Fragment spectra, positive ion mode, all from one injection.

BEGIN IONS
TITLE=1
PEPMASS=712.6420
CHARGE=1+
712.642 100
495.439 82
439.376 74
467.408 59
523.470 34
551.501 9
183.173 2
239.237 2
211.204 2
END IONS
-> Lipid: TG 40:0 (C43H82O6, [M+NH4]+). tR 9.5 min.
Annotated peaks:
439.376 = C27H51O4+
467.408 = C29H55O4+
495.439 = C31H59O4+
523.470 = C33H63O4+
551.501 = C35H67O4+
712.642 = C43H86NO6+ precursor

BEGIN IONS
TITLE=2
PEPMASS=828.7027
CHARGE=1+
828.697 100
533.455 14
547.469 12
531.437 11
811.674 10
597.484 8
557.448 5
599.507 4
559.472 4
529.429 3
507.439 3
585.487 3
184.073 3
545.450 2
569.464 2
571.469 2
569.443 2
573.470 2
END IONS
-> Formula only (level 4): ion C52H94NO6+; adduct uncertain. tR 9.7 min.
Annotated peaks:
184.073 = C9H12O4+•
507.439 = C32H59O4+
529.429 = C34H57O4+
531.437 = C34H59O4+
533.455 = C34H61O4+
547.469 = C35H63O4+
557.448 = C35H59NO4+•
559.472 = C36H63O4+
569.443 = C36H59NO4+•
571.469 = C37H63O4+
585.487 = C38H65O4+
597.484 = C39H65O4+
599.507 = C39H67O4+

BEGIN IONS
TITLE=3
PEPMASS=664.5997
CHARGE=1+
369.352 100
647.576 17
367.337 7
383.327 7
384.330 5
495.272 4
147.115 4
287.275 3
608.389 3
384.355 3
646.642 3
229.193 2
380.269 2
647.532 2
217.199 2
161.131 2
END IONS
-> [M+NH4]+ of CE 18:3, C45H74O2 (rule-based lipid annotation). Double-bond position and branching are not determined. tR 9.4 min.
Annotated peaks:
367.337 = C27H43+
369.352 = C27H45+
647.576 = C45H75O2+ (NH3 lost)

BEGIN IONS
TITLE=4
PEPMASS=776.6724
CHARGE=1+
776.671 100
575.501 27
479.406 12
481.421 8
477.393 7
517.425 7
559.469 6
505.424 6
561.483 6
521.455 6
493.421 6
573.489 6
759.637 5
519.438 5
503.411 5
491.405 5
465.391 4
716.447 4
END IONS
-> [M+NH4]+ of TG 45:3, C48H86O6 (rule-based lipid annotation). tR 9.5 min.
Annotated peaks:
465.391 = C29H53O4+
477.393 = C30H53O4+
479.406 = C30H55O4+
503.411 = C32H55O4+
505.424 = C32H57O4+
517.425 = C33H57O4+
519.438 = C33H59O4+
521.455 = C33H61O4+
559.469 = C36H63O4+
573.489 = C37H65O4+
575.501 = C37H67O4+
776.671 = C48H90NO6+ precursor

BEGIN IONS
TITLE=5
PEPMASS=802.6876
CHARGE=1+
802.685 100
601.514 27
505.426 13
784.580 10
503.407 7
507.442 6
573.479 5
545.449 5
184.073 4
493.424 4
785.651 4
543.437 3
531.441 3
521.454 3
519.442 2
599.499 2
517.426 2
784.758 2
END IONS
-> triacylglycerol; TG 47:4; C50H88O6; [M+NH4]+. Sum composition; the individual chains are not resolved. tR 9.6 min.
Annotated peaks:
493.424 = C31H57O4+
503.407 = C32H55O4+
505.426 = C32H57O4+
507.442 = C32H59O4+
517.426 = C33H57O4+
519.442 = C33H59O4+
521.454 = C33H61O4+
531.441 = C34H59O4+
573.479 = C36H63NO4+•
802.685 = C50H92NO6+ precursor

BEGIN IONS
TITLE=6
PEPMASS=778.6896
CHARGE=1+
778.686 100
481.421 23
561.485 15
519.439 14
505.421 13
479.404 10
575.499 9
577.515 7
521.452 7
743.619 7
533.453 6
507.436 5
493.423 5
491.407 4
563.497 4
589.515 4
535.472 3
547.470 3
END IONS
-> Lipid: TG 45:2 (C48H88O6, [M+NH4]+). tR 9.8 min.
Annotated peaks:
491.407 = C31H55O4+
493.423 = C31H57O4+
519.439 = C33H59O4+
535.472 = C34H63O4+
547.470 = C35H63O4+
561.485 = C36H65O4+
778.686 = C48H92NO6+ precursor

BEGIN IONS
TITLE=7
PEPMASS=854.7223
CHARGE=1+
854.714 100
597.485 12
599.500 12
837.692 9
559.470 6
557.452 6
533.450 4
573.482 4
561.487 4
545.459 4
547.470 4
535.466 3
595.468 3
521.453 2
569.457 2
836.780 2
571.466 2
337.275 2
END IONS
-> triacylglycerol; TG 51:6; C54H92O6; [M+NH4]+. tR 9.8 min.
Annotated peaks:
337.275 = C21H37O3+
545.459 = C35H61O4+
547.470 = C35H63O4+
559.470 = C36H63O4+
561.487 = C36H65O4+
569.457 = C37H61O4+
597.485 = C39H65O4+
599.500 = C39H67O4+
837.692 = C54H93O6+ (NH3 lost)
854.714 = C54H96NO6+ precursor

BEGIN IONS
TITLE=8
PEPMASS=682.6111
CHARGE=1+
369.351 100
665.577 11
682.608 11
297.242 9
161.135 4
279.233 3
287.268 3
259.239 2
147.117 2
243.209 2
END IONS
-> [M+NH4]+ of CE 18:2;O, C45H76O3. tR 9.7 min.
Annotated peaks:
297.242 = C18H33O3+
369.351 = C27H45+
682.608 = C45H80NO3+ precursor

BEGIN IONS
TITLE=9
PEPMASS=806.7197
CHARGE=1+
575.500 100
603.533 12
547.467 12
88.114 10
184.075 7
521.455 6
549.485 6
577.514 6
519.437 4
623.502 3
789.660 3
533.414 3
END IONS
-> Composition C50H96NO6+; not identified further. Likely class: Glycerolipids. tR 9.3 min.
Annotated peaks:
184.075 = C12H10NO+
521.455 = C33H61O4+
549.485 = C35H65O4+
575.500 = C37H67O4+
603.533 = C39H71O4+

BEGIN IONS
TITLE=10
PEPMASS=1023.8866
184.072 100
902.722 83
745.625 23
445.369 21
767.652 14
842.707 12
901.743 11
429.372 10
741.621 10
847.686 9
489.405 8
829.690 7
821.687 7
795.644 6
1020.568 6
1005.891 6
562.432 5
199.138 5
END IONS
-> Unassigned. tR 9.8 min.

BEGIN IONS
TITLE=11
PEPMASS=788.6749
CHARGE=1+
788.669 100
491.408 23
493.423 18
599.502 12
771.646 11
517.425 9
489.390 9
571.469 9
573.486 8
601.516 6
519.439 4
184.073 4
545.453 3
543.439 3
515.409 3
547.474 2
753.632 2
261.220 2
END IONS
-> Level 3: TG 46:4 | C49H86O6 | [M+NH4]+. Sum composition; the individual chains are not resolved. tR 9.5 min.
Annotated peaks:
261.220 = C18H29O+
491.408 = C31H55O4+
493.423 = C31H57O4+
515.409 = C33H55O4+
517.425 = C33H57O4+
519.439 = C33H59O4+
543.439 = C35H59O4+
545.453 = C35H61O4+
547.474 = C35H63O4+
571.469 = C37H63O4+
573.486 = C37H65O4+
599.502 = C39H67O4+
601.516 = C39H69O4+
771.646 = C49H87O6+ (NH3 lost)
788.669 = C49H90NO6+ precursor

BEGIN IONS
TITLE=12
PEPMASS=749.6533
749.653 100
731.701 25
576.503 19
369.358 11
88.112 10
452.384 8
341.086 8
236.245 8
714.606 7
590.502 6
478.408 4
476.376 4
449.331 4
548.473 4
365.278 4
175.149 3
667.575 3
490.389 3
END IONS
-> Not annotated. tR 9.3 min.

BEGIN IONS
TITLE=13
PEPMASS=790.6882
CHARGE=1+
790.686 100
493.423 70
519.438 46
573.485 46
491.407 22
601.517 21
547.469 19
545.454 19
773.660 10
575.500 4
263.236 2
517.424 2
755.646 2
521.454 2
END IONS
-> triacylglycerol; TG 46:3; C49H88O6; [M+NH4]+. tR 9.6 min.
Annotated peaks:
491.407 = C31H55O4+
493.423 = C31H57O4+
519.438 = C33H59O4+
545.454 = C35H61O4+
547.469 = C35H63O4+
573.485 = C37H65O4+
575.500 = C37H67O4+
601.517 = C39H69O4+
790.686 = C49H92NO6+ precursor

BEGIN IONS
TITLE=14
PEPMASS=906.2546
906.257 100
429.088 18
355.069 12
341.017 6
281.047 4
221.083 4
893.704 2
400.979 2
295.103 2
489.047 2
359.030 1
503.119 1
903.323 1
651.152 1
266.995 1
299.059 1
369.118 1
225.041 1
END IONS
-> Unassigned. tR 9.4 min.

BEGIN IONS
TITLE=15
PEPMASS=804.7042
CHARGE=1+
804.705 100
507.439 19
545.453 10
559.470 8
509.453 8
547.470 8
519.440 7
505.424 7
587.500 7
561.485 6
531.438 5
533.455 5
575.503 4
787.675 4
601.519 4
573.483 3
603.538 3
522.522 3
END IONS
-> Composition C50H94NO6+; not identified further. Likely class: Glycerolipids. tR 9.8 min.
Annotated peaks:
505.424 = C32H57O4+
507.439 = C32H59O4+
509.453 = C32H61O4+
519.440 = C33H59O4+
522.522 = C34H68NO2+
531.438 = C34H59O4+
533.455 = C34H61O4+
545.453 = C35H61O4+
547.470 = C35H63O4+
559.470 = C36H63O4+
561.485 = C36H65O4+
575.503 = C37H67O4+
587.500 = C38H67O4+
601.519 = C39H69O4+
603.538 = C39H71O4+
804.705 = C50H94NO6+ precursor

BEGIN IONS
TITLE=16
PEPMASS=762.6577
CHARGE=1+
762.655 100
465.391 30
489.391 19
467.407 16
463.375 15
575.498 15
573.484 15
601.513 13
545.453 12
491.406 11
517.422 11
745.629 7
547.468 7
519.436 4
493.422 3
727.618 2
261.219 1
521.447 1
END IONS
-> Lipid: TG 44:3 (C47H84O6, [M+NH4]+). tR 9.4 min.
Annotated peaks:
465.391 = C29H53O4+
467.407 = C29H55O4+
489.391 = C31H53O4+
517.422 = C33H57O4+
762.655 = C47H88NO6+ precursor

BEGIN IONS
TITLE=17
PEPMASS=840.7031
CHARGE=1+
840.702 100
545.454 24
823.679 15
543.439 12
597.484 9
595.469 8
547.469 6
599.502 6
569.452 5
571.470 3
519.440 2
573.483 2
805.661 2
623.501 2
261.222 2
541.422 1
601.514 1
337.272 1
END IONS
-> [M+NH4]+ of TG 50:6, C53H90O6 (rule-based lipid annotation). tR 9.6 min.
Annotated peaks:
261.222 = C18H29O+
519.440 = C33H59O4+
541.422 = C35H57O4+
543.439 = C35H59O4+
545.454 = C35H61O4+
547.469 = C35H63O4+
571.470 = C37H63O4+
595.469 = C39H63O4+
597.484 = C39H65O4+
599.502 = C39H67O4+
623.501 = C41H67O4+
823.679 = C53H91O6+ (NH3 lost)
840.702 = C53H94NO6+ precursor

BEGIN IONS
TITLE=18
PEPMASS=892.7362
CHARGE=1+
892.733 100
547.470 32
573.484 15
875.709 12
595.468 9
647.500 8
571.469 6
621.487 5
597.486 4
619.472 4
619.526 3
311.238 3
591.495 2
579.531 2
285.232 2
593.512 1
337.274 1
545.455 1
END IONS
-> Lipid: TG 54:8 (C57H94O6, [M+NH4]+). Sum composition; the individual chains are not resolved. tR 9.8 min.
Annotated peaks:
311.238 = C22H31O+
337.274 = C21H37O3+
545.455 = C35H61O4+
547.470 = C35H63O4+
571.469 = C37H63O4+
573.484 = C37H65O4+
579.531 = C37H71O4+
591.495 = C37H67O5+
593.512 = C37H69O5+
597.486 = C39H65O4+
619.472 = C41H63O4+
619.526 = C39H71O5+
621.487 = C41H65O4+
647.500 = C43H67O4+
875.709 = C57H95O6+ (NH3 lost)
892.733 = C57H98NO6+ precursor

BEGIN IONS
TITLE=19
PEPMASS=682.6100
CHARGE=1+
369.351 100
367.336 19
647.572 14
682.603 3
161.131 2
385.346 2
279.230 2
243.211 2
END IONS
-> [M+NH4]+ of CE 18:2;O, C45H76O3. tR 9.4 min.
Annotated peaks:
367.336 = C27H43+
369.351 = C27H45+

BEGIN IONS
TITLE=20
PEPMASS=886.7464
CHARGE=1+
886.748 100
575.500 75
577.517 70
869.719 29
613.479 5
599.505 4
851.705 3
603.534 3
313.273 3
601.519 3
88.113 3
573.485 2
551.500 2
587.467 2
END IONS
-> Best ion formula, uncertain: C55H100NO7+. tR 9.8 min.
Annotated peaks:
575.500 = C37H67O4+
577.517 = C37H69O4+
599.505 = C39H67O4+
603.534 = C39H71O4+
613.479 = C39H65O5+
869.719 = C55H97O7+ (NH3 lost)
886.748 = C55H100NO7+ precursor

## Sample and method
Source: Homo sapiens
Study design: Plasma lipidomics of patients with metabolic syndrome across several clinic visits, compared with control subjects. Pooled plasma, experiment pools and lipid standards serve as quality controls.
Material: plasma
Clinical group: metabolic syndrome
Time: visit 3
Data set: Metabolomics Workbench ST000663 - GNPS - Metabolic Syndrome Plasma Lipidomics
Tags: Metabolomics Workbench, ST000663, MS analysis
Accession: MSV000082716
